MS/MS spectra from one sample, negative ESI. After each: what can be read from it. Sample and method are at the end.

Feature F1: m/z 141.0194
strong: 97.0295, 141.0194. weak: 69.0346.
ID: Likely formula C6H6O4 ([M-H]-, ion C6H5O4-). (p = 0.99).
Peak formulas, by exact mass: 141.0194: precursor; 97.0295: C5H5O2- (loss of CO2); 69.0346: C4H5O- (loss of C2O3)
Ranked candidates for C6H6O4 [M-H]-: 4-hydroxymuconic semialdehyde, O=CC=C(O)C=CC(=O)O, p=0.06; 5-hydroxymethyl-2-furancarboxylic acid, O=C(O)c1ccc(CO)o1, p=0.06; 2-hydroxy-6-oxohexa-2,4-dienoic acid, O=CC=CC=C(O)C(=O)O, p=0.04; cis,cis-muconic acid, O=C(O)C=CC=CC(=O)O, p=0.04; not listed, p=0.80

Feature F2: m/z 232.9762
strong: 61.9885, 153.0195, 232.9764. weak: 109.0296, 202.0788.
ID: Composition C7H5O7S-; not identified further. Likely class: Organic sulfuric acids and derivatives. (p = 1.00).
Peak formulas, by exact mass: 232.9764: precursor; 153.0195: C7H5O4- (loss of SO3); 109.0296: C6H5O2- (loss of CO5S)

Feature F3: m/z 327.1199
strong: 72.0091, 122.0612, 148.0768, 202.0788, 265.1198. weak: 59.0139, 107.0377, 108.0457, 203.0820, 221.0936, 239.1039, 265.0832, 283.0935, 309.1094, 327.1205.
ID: Composition C14H19N2O7-; not identified further. (p = 0.98).
Peak formulas, by exact mass: 327.1205: precursor; 309.1094: C14H17N2O6- (loss of H2O); 283.0935: C12H15N2O6- (loss of C2H4O); 265.1198: C13H17N2O4- (loss of CH2O3); 265.0832: C12H13N2O5- (loss of C2H6O2); 239.1039: C11H15N2O4- (loss of C3H4O3); 221.0936: C11H13N2O3- (loss of C3H6O4); 148.0768: C9H10NO- (loss of C5H9NO6); 122.0612: C7H8NO-; 108.0457: C6H6NO-; 72.0091: C2H2NO2-; 59.0139: C2H3O2-

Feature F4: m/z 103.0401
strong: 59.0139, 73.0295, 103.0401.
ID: Composition C4H7O3-; not identified further. (p = 1.00).
Peak formulas, by exact mass: 103.0401: precursor; 73.0295: C3H5O2- (loss of CH2O); 59.0139: C2H3O2- (loss of C2H4O)

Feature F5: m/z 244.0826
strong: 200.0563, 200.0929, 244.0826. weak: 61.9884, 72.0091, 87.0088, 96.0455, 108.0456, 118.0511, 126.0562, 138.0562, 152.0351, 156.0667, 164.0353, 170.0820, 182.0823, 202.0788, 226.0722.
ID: Composition C10H14NO6-; not identified further. (p = 0.99).
Peak formulas, by exact mass: 244.0826: precursor; 226.0722: C10H12NO5- (loss of H2O); 200.0929: C9H14NO4- (loss of CO2); 200.0563: C8H10NO5- (loss of C2H4O); 182.0823: C9H12NO3- (loss of CH2O3); 170.0820: C8H12NO3- (loss of C2H2O3); 164.0353: C8H6NO3- (loss of C2H8O3); 156.0667: C7H10NO3- (loss of C3H4O3); 152.0351: C7H6NO3- (loss of C3H8O3); 138.0562: C7H8NO2- (loss of C3H6O4); 126.0562: C6H8NO2- (loss of C4H6O4); 118.0511: C4H8NO3- (loss of C6H6O3); 108.0456: C6H6NO- (loss of C4H8O5); 96.0455: C5H6NO- (loss of C5H8O5); 87.0088: C3H3O3- (loss of C7H11NO3); 72.0091: C2H2NO2- (loss of C8H12O4)

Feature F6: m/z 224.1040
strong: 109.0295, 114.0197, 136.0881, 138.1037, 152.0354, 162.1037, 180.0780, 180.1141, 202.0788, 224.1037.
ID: Likely formula C10H15N3O3 ([M-H]-, ion C10H14N3O3-). (p = 0.87).
Peak formulas, by exact mass: 224.1037: precursor; 180.1141: C9H14N3O- (loss of CO2); 180.0780: C8H10N3O2- (loss of C2H4O); 162.1037: C9H12N3- (loss of CH2O3); 152.0354: C7H6NO3- (loss of C3H8N2); 138.1037: C7H12N3- (loss of C3H2O3); 136.0881: C7H10N3- (loss of C3H4O3); 114.0197: C4H4NO3- (loss of C6H10N2); 109.0295: C6H5O2- (loss of C4H9N3O)

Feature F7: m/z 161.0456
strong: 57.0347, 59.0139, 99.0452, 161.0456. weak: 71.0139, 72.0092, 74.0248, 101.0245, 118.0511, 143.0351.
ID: Composition C6H9O5-; not identified further. Likely class: Fatty Acyls. (p = 1.00).
Peak formulas, by exact mass: 161.0456: precursor; 143.0351: C6H7O4- (loss of H2O); 101.0245: C4H5O3- (loss of C2H4O2); 99.0452: C5H7O2- (loss of CH2O3); 59.0139: C2H3O2- (loss of C4H6O3); 57.0347: C3H5O- (loss of C3H4O4)

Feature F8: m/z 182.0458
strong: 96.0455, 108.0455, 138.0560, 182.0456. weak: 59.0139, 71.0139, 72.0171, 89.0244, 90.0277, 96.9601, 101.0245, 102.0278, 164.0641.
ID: Composition C8H8NO4-; not identified further. (p = 1.00).
Peak formulas, by exact mass: 182.0456: precursor; 138.0560: C7H8NO2- (loss of CO2); 108.0455: C6H6NO- (loss of C2H2O3); 101.0245: C4H5O3- (loss of C4H3NO); 96.0455: C5H6NO- (loss of C3H2O3); 89.0244: C3H5O3- (loss of C5H3NO); 71.0139: C3H3O2- (loss of C5H5NO2); 59.0139: C2H3O2- (loss of C6H5NO2)

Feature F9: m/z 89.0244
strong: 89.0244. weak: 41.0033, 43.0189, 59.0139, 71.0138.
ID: Composition C3H5O3-; not identified further. (p = 1.00).
Peak formulas, by exact mass: 89.0244: precursor; 71.0138: C3H3O2- (loss of H2O); 59.0139: C2H3O2- (loss of CH2O); 43.0189: C2H3O- (loss of CH2O2); 41.0033: C2HO- (loss of CH4O2)

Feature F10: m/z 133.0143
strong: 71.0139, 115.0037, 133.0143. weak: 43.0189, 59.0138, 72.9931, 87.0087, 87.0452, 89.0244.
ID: [M-H]-, C4H6O5, O=C(O)CC(O)C(=O)O, Malic acid [level 2]. Class: Organic acids and derivatives / Hydroxy acids and derivatives.
Peak formulas, by exact mass: 133.0143: precursor; 115.0037: C4H3O4- (loss of H2O); 89.0244: C3H5O3- (loss of CO2); 87.0087: C3H3O3- (loss of CH2O2); 72.9931: C2HO3- (loss of C2H4O2); 71.0139: C3H3O2- (loss of CH2O3); 59.0138: C2H3O2- acetate or sugar cross-ring ion; 43.0189: C2H3O- (loss of C2H2O4)

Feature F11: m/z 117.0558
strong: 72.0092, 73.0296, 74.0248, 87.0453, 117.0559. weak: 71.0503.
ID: Composition C5H9O3-; not identified further. (p = 1.00).
Peak formulas, by exact mass: 117.0559: precursor; 87.0453: C4H7O2- (loss of CH2O); 73.0296: C3H5O2- (loss of C2H4O); 71.0503: C4H7O- (loss of CH2O2)

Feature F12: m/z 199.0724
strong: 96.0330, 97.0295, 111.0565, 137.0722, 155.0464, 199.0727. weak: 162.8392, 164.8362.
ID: Likely formula C8H12N2O4 ([M-H]-, ion C8H11N2O4-). (p = 0.86).
Peak formulas, by exact mass: 199.0727: precursor; 155.0464: C6H7N2O3- (loss of C2H4O); 137.0722: C7H9N2O- (loss of CH2O3); 111.0565: C5H7N2O- (loss of C3H4O3); 97.0295: C5H5O2- (loss of C3H6N2O2); 96.0330: C4H4N2O-•

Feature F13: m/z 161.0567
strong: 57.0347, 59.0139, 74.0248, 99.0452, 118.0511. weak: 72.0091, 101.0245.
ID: Likely formula C5H10N2O4 ([M-H]-, ion C5H9N2O4-). (p = 0.90).
Peak formulas, by exact mass: 118.0511: C4H8NO3- (loss of HNCO); 101.0245: C4H5O3- (loss of CH4N2O); 74.0248: C2H4NO2- (loss of C3H5NO2); 72.0091: C2H2NO2- (loss of C3H7NO2); 59.0139: C2H3O2- (loss of C3H6N2O2); 57.0347: C3H5O- (loss of C2H4N2O3)

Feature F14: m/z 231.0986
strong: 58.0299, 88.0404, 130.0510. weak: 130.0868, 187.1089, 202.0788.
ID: Likely formula C9H16N2O5 ([M-H]-, ion C9H15N2O5-). (p = 0.91).
Peak formulas, by exact mass: 187.1089: C8H15N2O3- (loss of CO2); 130.0868: C6H12NO2- (loss of C3H3NO3); 130.0510: C5H8NO3- (loss of C4H7NO2); 88.0404: C3H6NO2- (loss of C6H9NO3); 58.0299: C2H4NO- (loss of C7H11NO4)

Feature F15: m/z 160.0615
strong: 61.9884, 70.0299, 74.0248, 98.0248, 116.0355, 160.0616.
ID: Composition C6H10NO4-; not identified further. Likely class: Carboxylic acids and derivatives. (p = 1.00).
Peak formulas, by exact mass: 160.0616: precursor; 116.0355: C4H6NO3- (loss of C2H4O); 98.0248: C4H4NO2- (loss of C2H6O2); 74.0248: C2H4NO2- (loss of C4H6O2); 70.0299: C3H4NO- (loss of C3H6O3)

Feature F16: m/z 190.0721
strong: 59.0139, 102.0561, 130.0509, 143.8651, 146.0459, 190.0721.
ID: Composition C7H12NO5-; not identified further. (p = 0.98).
Peak formulas, by exact mass: 190.0721: precursor; 146.0459: C5H8NO4- (loss of C2H4O); 130.0509: C5H8NO3- (loss of C2H4O2); 102.0561: C4H8NO2- (loss of C3H4O3); 59.0139: C2H3O2- (loss of C5H9NO3)

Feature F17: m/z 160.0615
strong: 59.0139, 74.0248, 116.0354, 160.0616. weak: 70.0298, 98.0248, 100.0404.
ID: Composition C6H10NO4-; not identified further. (p = 1.00).
Peak formulas, by exact mass: 160.0616: precursor; 116.0354: C4H6NO3- (loss of C2H4O); 100.0404: C4H6NO2- (loss of C2H4O2); 98.0248: C4H4NO2- (loss of C2H6O2); 74.0248: C2H4NO2- (loss of C4H6O2); 70.0298: C3H4NO- (loss of C3H6O3); 59.0139: C2H3O2- (loss of C4H7NO2)

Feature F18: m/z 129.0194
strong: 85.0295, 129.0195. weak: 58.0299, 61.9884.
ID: Composition C5H5O4-; not identified further. (p = 1.00).
Peak formulas, by exact mass: 129.0195: precursor; 85.0295: C4H5O2- (loss of CO2)
